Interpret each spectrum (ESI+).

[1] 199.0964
over 60%	181.0857 [C10H13O3+ (loss of H2O)], 95.0490 [C6H7O+], 69.0699 [C5H9+]
25 to 60%	171.0651 [C8H11O4+ (loss of C2H4)], 163.1478, 163.0752 [C10H11O2+ (loss of 2 H2O)], 156.0417 [C7H8O4+•], 153.0907 [C9H13O2+ (loss of CH2O2)], 140.0466 [C7H8O3+•], 139.0752 [C8H11O2+ (loss of C2H4O2)], 139.0388 [C7H7O3+ (loss of C3H8O)], 135.0804 [C9H11O+ (loss of CH2O2 + H2O)], 121.1013 [C9H13+ (loss of CH2O4)], 111.0804 [C7H11O+ (loss of C3H4O3)], 107.0855 [C8H11+ (loss of C2H4O4)], 99.0439 [C5H7O2+], 97.1012 [C7H13+], 97.0647 [C6H9O+], 95.0854 [C7H11+], 93.0698 [C7H9+], 83.0854 [C6H11+], 81.0698 [C6H9+], 74.0964, 71.0491 [C4H7O+], 57.0701 [C4H9+], 55.0545 [C4H7+]
5 to 25%	199.0962 [C10H15O4+ precursor], 181.1586, 135.1168, 111.1165 [C8H15+ (loss of C2O4)], 111.0440 [C6H7O2+ (loss of C4H8O2)], 109.1011 [C8H13+ (loss of C2H2O4)], 85.0647 [C5H9O+], 83.0490 [C5H7O+], 71.0855 [C5H11+], 67.0543 [C5H7+]
Call: C10H15O4+; most likely C10H14O4 as [M+H]+. No structure assigned. Confidence 0.97. RT = 0.1 min

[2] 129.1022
over 60%	129.1021 [C6H13N2O+ precursor], 84.0443 [C4H6NO+ (loss of C2H7N)]
25 to 60%	70.0651 [C4H8N+ (loss of C2H5NO)]
5 to 25%	112.0993, 112.0871, 84.0807 [C5H10N+ (loss of CH3NO)]
Call: Ion formula C6H13N2O+; adduct and structure open. Confidence 1.00. RT = 0.3 min

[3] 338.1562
over 60%	254.1134 [C11H16N3O4+ (loss of CH8O4)], 237.0869 [C11H13N2O4+]
25 to 60%	320.1451 [C12H22N3O7+ (loss of H2O)], 303.1182 [C12H19N2O7+ (loss of H2O + NH3)], 285.1078 [C12H17N2O6+ (loss of 2 H2O + NH3)], 267.0973 [C12H15N2O5+ (loss of H9NO3)], 159.0762 [C6H11N2O3+], 114.0550 [C5H8NO2+]
5 to 25%	338.1530 [C12H24N3O8+ precursor], 302.1347 [C12H20N3O6+ (loss of 2 H2O)], 284.1242 [C12H18N3O5+ (loss of 3 H2O)], 274.8821, 272.0653, 257.1130 [C11H17N2O5+ (loss of CH7NO3)], 238.0907, 217.0501, 211.1079 [C10H15N2O3+], 193.0974 [C10H13N2O2+], 176.1031 [C6H14N3O3+], 171.0762 [C7H11N2O3+], 158.1538 [C9H20NO+], 143.0814 [C6H11N2O2+], 122.0236 [C6H4NO2+], 113.0709 [C5H9N2O+], 110.0600 [C6H8NO+], 97.0283 [C5H5O2+], 70.0652 [C4H8N+]
up to 5%	255.1170, 194.0806 [C10H12NO3+], 175.1189, 128.0702 [C6H10NO2+], 127.0389 [C6H7O3+], 100.1120 [C6H14N+], 85.0285 [C4H5O2+]
Call: C12H24N3O8+; most likely C12H23N3O8 as [M+H]+. No structure assigned. Class: Carboxylic acids and derivatives. Confidence 0.99. RT = 0.3 min.
Structure candidates for C12H23N3O8 [M+H]+, most likely first: NC(=O)NCCCC(NCC(=O)C(O)C(O)C(O)CO)C(=O)O (in silico), p=0.12; NC(=O)NCCCC(NCC1(O)OC(CO)C(O)C1O)C(=O)O (in silico), p=0.03; not listed, p=0.85

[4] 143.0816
over 60%	115.0865 [C5H11N2O+ (loss of CO)]
25 to 60%	143.0810 [C6H11N2O2+ precursor], 125.0232, 111.0440, 98.9841, 98.0600 [C5H8NO+ (loss of CH3NO)]
5 to 25%	129.0546, 126.0548 [C6H8NO2+ (loss of NH3)], 125.0708 [C6H9N2O+ (loss of H2O)], 125.0596, 102.0549 [C4H8NO2+ (loss of C2H3N)], 98.0964, 97.0759 [C5H9N2+ (loss of CH2O2)], 97.0648, 97.0284 [C5H5O2+ (loss of CH6N2)], 88.0230, 87.0917 [C4H11N2+ (loss of C2O2)], 84.9596, 84.0806 [C5H10N+ (loss of CHNO2)], 84.0443 [C4H6NO+ (loss of C2H5NO)], 83.0491 [C5H7O+ (loss of CH4N2O)], 82.0651 [C5H8N+ (loss of CH3NO2)], 80.0494 [C5H6N+ (loss of CH5NO2)], 79.0179 [C5H3O+ (loss of CH8N2O)], 73.0760 [C3H9N2+ (loss of C3H2O2)], 71.0492 [C4H7O+ (loss of C2H4N2O)], 70.0651 [C4H8N+ (loss of C2H3NO2)], 69.0699 [C5H9+ (loss of CH2N2O2)], 69.0335 [C4H5O+ (loss of C2H6N2O)], 55.0545 [C4H7+ (loss of C2H4N2O2)]
up to 5%	125.0960, 107.0852, 97.1011, 85.0648 [C5H9O+ (loss of CH2N2O)], 85.0283 [C4H5O2+ (loss of C2H6N2)], 59.0242
Call: Ion formula C6H11N2O2+; adduct and structure open. Confidence 0.98. RT = 0.4 min

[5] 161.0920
over 60%	143.0814 [C6H11N2O2+ (loss of H2O)], 115.0865 [C5H11N2O+ (loss of CH2O2)]
25 to 60%	111.0440
5 to 25%	130.0498 [C5H8NO3+ (loss of CH5N)], 126.0549 [C6H8NO2+ (loss of H2O + NH3)], 125.0708 [C6H9N2O+ (loss of 2 H2O)], 97.0760 [C5H9N2+ (loss of CH2O2 + H2O)], 84.0443 [C4H6NO+ (loss of C2H7NO2)], 82.0651 [C5H8N+ (loss of CH5NO3)], 72.0444 [C3H6NO+ (loss of C3H7NO2)], 55.0181 [C3H3O+]
up to 5%	144.0850, 108.0443 [C6H6NO+ (loss of 2 H2O + NH3)], 98.0600 [C5H8NO+ (loss of CH5NO2)], 90.0549 [C3H8NO2+ (loss of C3H5NO)], 80.0494 [C5H6N+ (loss of CH7NO3)]
Call: C6H13N2O3+; most likely C6H12N2O3 as [M+H]+. No structure assigned. Confidence 0.98. RT = 0.4 min

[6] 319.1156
over 60%	133.0858 [C6H13O3+], 89.0596 [C4H9O2+]
25 to 60%	319.1143 [C10H24O9P+ precursor], 124.9997 [C2H6O4P+]
5 to 25%	231.0629 [C6H16O7P+ (loss of C4H8O2)], 187.0368 [C4H12O6P+], 177.1118 [C8H17O4+], 169.0258 [C4H10O5P+], 157.0493 [C7H9O4+], 141.0545 [C7H9O3+], 125.0232 [C6H5O3+], 98.9841 [H4O4P+], 87.0441 [C4H7O2+], 85.0284 [C4H5O2+]
up to 5%	275.0887 [C8H20O8P+ (loss of C2H4O)], 213.0524 [C6H14O6P+], 109.0283 [C6H5O2+]
Call: C10H24O9P+; most likely C10H23O9P as [M+H]+. No structure assigned. Confidence 0.94. RT = 0.5 min.
Structure candidates for C10H23O9P [M+H]+, most likely first: O=P(O)(O)OCCOCCOCCOCCOCCO (in silico), p=0.22; not listed, p=0.78

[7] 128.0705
over 60%	128.0705 [C6H10NO2+ precursor], 100.0756 [C5H10NO+ (loss of CO)]
25 to 60%	111.0440 [C6H7O2+ (loss of NH3)], 83.0491 [C5H7O+ (loss of CH3NO)], 82.0651 [C5H8N+ (loss of CH2O2)]
5 to 25%	110.0600 [C6H8NO+ (loss of H2O)], 109.0284, 86.0600 [C4H8NO+ (loss of C2H2O)], 85.0284 [C4H5O2+ (loss of C2H5N)], 83.0854, 81.0699, 81.0335 [C5H5O+ (loss of CH5NO)], 71.0492 [C4H7O+ (loss of C2H3NO)], 58.0654 [C3H8N+ (loss of C3H2O2)], 57.0701 [C4H9+ (loss of C2HNO2)], 55.0545 [C4H7+ (loss of C2H3NO2)]
up to 5%	101.0598 [C5H9O2+ (loss of HCN)], 84.0443 [C4H6NO+ (loss of C2H4O)], 69.0336 [C4H5O+ (loss of C2H5NO)]
Call: Ion formula C6H10NO2+; adduct and structure open. Confidence 0.98. RT = 0.5 min

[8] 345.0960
over 60%	193.0494 [C10H9O4+]
25 to 60%	165.0546 [C9H9O3+], 123.0439 [C7H7O2+]
5 to 25%	345.0942 [C18H17O7+ precursor], 327.0870 [C18H15O6+ (loss of H2O)], 317.1008 [C17H17O6+ (loss of CO)], 313.1073, 247.0485, 223.0600 [C11H11O5+], 194.0529, 183.0646 [C9H11O4+], 181.0496 [C9H9O4+], 177.0553 [C10H9O3+], 175.0961, 164.0785, 163.0750 [C10H11O2+], 163.0389 [C9H7O3+], 147.0441 [C9H7O2+], 137.0597 [C8H9O2+], 135.0441 [C8H7O2+], 99.0439 [C5H7O2+], 89.0597 [C4H9O2+], 87.0440 [C4H7O2+], 86.0963, 70.0651
up to 5%	265.0581, 191.0703 [C11H11O3+], 143.0816, 105.0334 [C7H5O+], 72.0809
Call: Ion formula C18H17O7+; adduct and structure open. Confidence 1.00. RT = 0.6 min

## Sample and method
Source given for the study: built environment
MS platform: Q Exactive
Preparation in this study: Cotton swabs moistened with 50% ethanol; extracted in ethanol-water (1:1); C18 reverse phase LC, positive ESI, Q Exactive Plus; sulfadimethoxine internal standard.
This injection: surface location: floor_addIfOfficeOrLab; material: linoleum surface swab; method: C18 positive ESI Q Exactive Plus; setting: office building; extract: 50% ethanol
Title: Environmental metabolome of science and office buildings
Tags: built environment
